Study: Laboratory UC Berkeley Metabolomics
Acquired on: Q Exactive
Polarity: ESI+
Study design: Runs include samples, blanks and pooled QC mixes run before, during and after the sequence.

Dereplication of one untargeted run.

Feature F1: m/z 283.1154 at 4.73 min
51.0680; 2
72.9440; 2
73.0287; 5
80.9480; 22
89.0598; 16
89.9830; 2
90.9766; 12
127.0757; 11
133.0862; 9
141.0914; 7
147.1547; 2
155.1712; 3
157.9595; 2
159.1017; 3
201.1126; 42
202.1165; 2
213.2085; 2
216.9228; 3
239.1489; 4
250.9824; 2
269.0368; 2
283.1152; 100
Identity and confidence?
C12H20NaO6+; most likely C12H20O6 as [M+Na]+. No structure assigned. This ion alone may not settle the call. Estimated probability 0.92.
Peak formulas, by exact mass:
m/z 283.1152 C12H20NaO6+ precursor
m/z 201.1126 C10H17O4+
m/z 159.1017 C8H15O3+
m/z 141.0914 C8H13O2+
m/z 133.0862 C6H13O3+
m/z 127.0757 C7H11O2+
m/z 89.0598 C4H9O2+
m/z 73.0287 C3H5O2+

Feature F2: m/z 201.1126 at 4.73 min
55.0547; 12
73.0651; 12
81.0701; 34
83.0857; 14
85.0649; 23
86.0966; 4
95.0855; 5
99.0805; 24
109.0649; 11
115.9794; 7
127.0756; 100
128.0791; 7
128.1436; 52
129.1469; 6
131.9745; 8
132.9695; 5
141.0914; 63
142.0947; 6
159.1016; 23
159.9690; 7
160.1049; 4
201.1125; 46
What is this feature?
The ion is C10H17O4+. Estimated probability 0.99.
Peak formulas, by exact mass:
m/z 201.1125 C10H17O4+ precursor
m/z 159.1016 C8H15O3+
m/z 141.0914 C8H13O2+
m/z 127.0756 C7H11O2+
m/z 109.0649 C7H9O+
m/z 99.0805 C6H11O+
m/z 95.0855 C7H11+
m/z 85.0649 C5H9O+
m/z 83.0857 C6H11+
m/z 81.0701 C6H9+
m/z 73.0651 C4H9O+
m/z 55.0547 C4H7+

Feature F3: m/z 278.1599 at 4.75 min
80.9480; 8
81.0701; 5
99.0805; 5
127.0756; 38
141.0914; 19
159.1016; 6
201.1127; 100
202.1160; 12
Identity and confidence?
C12H24NO6+; most likely C12H20O6 as [M+NH4]+. No structure assigned. Estimated probability 0.97.
Peak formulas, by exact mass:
m/z 201.1127 C10H17O4+
m/z 159.1016 C8H15O3+
m/z 141.0914 C8H13O2+
m/z 127.0756 C7H11O2+
m/z 99.0805 C6H11O+
m/z 81.0701 C6H9+
